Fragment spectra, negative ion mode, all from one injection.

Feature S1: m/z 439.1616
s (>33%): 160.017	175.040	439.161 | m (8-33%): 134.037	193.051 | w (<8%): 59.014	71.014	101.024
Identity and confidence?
Likely formula C21H28O10 ([M-H]-, ion C21H27O10-). Class: Fatty Acyls. Collision energy 27.5.
Annotated peaks: 59.014: C2H3O2- | 71.014: C3H3O2- | 134.037: C8H6O2-• | 175.040: C10H7O3- | 193.051: C10H9O4- | 439.161: C21H27O10- (precursor)

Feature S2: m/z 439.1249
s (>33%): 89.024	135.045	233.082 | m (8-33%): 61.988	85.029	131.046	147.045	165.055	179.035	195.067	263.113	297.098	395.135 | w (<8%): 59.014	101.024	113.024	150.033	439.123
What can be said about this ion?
The ion is C20H23O11-. Collision energy 27.5.
Annotated peaks: 59.014: C2H3O2- | 85.029: C4H5O2- | 89.024: C3H5O3- | 101.024: C4H5O3- | 113.024: C5H5O3- | 135.045: C8H7O2- | 147.045: C9H7O2- | 165.055: C9H9O3- | 179.035: C9H7O4- | 195.067: C10H11O4- | 233.082: C13H13O4- | 297.098: C14H17O7- (loss of C6H6O4) | 395.135: C19H23O9- (loss of CO2) | 439.123: C20H23O11- (precursor)

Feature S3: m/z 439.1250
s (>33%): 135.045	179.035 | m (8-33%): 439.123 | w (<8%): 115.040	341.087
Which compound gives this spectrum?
Likely formula C20H24O11 ([M-H]-, ion C20H23O11-). Collision energy 27.5.
Chance of each structure for C20H24O11 [M-H]-: C=C(CCO)C(=O)OCC1OC(OC(=O)C=Cc2ccc(O)c(O)c2)C(O)C(O)C1O 0.12 | none of these 0.88
Annotated peaks: 135.045: C8H7O2- | 179.035: C9H7O4- | 439.123: C20H23O11- (precursor)

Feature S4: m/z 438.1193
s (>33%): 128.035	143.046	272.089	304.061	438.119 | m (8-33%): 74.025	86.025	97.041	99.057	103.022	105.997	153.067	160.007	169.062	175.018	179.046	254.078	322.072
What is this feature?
The ion is C15H24N3O10S-. Class: Carboxylic acids and derivatives. Collision energy 27.5.
Annotated peaks: 74.025: C2H4NO2- | 86.025: C3H4NO2- | 97.041: C4H5N2O- | 99.057: C4H7N2O- | 103.022: C4H7OS- | 105.997: C2H4NO2S- | 128.035: C5H6NO3- | 143.046: C5H7N2O3- | 153.067: C7H9N2O2- | 160.007: C5H6NO3S- | 169.062: C7H9N2O3- | 179.046: C8H7N2O3- | 254.078: C10H12N3O5- (loss of C5H12O5S) | 272.089: C10H14N3O6- (loss of C5H10O4S) | 304.061: C10H14N3O6S- (loss of C5H10O4) | 322.072: C10H16N3O7S- (loss of C5H8O3) | 438.119: C15H24N3O10S- (precursor)

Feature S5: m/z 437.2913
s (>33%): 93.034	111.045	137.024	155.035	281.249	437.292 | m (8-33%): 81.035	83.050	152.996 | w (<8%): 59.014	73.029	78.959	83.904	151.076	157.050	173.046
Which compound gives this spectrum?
The ion is C25H41O6-. Collision energy 27.5.
Annotated peaks: 73.029: C3H5O2- | 81.035: C5H5O- | 83.050: C5H7O- | 93.034: C6H5O- | 111.045: C6H7O2- | 137.024: C7H5O3- | 151.076: C9H11O2- | 155.035: C7H7O4- | 281.249: C18H33O2- (loss of C7H8O4) | 437.292: C25H41O6- (precursor)

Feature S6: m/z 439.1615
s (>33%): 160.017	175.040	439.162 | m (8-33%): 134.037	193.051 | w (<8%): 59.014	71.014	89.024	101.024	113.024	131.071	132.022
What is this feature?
Likely formula C21H28O10 ([M-H]-, ion C21H27O10-). Class: Fatty Acyls. Collision energy 27.5.
Annotated peaks: 59.014: C2H3O2- | 71.014: C3H3O2- | 101.024: C4H5O3- | 113.024: C5H5O3- | 131.071: C6H11O3- | 134.037: C8H6O2-• | 175.040: C10H7O3- | 193.051: C10H9O4- | 439.162: C21H27O10- (precursor)

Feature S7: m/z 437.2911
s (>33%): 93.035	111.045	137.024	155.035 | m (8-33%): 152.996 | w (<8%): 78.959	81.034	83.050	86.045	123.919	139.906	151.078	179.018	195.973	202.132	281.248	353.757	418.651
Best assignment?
Likely formula C25H42O6 ([M-H]-, ion C25H41O6-). Collision energy 27.5.
Annotated peaks: 81.034: C5H5O- | 83.050: C5H7O- | 93.035: C6H5O- | 111.045: C6H7O2- | 137.024: C7H5O3- | 155.035: C7H7O4- | 281.248: C18H33O2- (loss of C7H8O4)

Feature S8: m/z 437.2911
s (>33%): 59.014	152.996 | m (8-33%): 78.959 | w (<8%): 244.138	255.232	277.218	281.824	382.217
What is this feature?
No confident match or formula. Collision energy 27.5.

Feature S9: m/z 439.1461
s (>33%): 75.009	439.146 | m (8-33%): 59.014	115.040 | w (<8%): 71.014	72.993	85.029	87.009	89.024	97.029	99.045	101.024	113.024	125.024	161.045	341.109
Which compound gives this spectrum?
Ion formula probably C17H27O13-. Collision energy 27.5.
Annotated peaks: 59.014: C2H3O2- | 71.014: C3H3O2- | 72.993: C2HO3- | 75.009: C2H3O3- | 85.029: C4H5O2- | 87.009: C3H3O3- | 89.024: C3H5O3- | 101.024: C4H5O3- | 115.040: C5H7O3- | 161.045: C6H9O5- | 341.109: C12H21O11- (loss of C5H6O2) | 439.146: C17H27O13- (precursor)

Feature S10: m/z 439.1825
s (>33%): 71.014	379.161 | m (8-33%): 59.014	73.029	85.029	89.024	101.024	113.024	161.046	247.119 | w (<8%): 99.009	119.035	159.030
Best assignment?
Likely formula C16H28O10 ([M+CH3COO]-, ion C18H31O12-). Collision energy 27.5.
Annotated peaks: 59.014: C2H3O2- | 71.014: C3H3O2- | 73.029: C3H5O2- | 85.029: C4H5O2- | 89.024: C3H5O3- | 99.009: C4H3O3- | 101.024: C4H5O3- | 113.024: C5H5O3- | 119.035: C4H7O4- | 159.030: C6H7O5- | 161.046: C6H9O5- | 247.119: C11H19O6- (loss of C7H12O6) | 379.161: C16H27O10- (loss of C2H4O2)

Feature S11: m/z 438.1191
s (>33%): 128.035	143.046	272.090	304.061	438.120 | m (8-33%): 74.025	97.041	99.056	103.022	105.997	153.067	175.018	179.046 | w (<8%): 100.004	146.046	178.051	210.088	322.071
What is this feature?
The ion is C15H24N3O10S-. Class: Carboxylic acids and derivatives. Collision energy 27.5.
Annotated peaks: 74.025: C2H4NO2- | 97.041: C4H5N2O- | 99.056: C4H7N2O- | 100.004: C3H2NO3- | 103.022: C4H7OS- | 105.997: C2H4NO2S- | 128.035: C5H6NO3- | 143.046: C5H7N2O3- | 146.046: C5H8NO4- | 153.067: C7H9N2O2- | 178.051: C9H8NO3- | 179.046: C8H7N2O3- | 210.088: C9H12N3O3- | 272.090: C10H14N3O6- (loss of C5H10O4S) | 304.061: C10H14N3O6S- (loss of C5H10O4) | 322.071: C10H16N3O7S- (loss of C5H8O3) | 438.120: C15H24N3O10S- (precursor)

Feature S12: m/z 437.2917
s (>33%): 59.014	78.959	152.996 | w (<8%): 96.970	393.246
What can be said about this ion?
No annotation. Collision energy 27.5.

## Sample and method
Organism listed for the study: Coptis chinensis
MS platform: Q Exactive
Title: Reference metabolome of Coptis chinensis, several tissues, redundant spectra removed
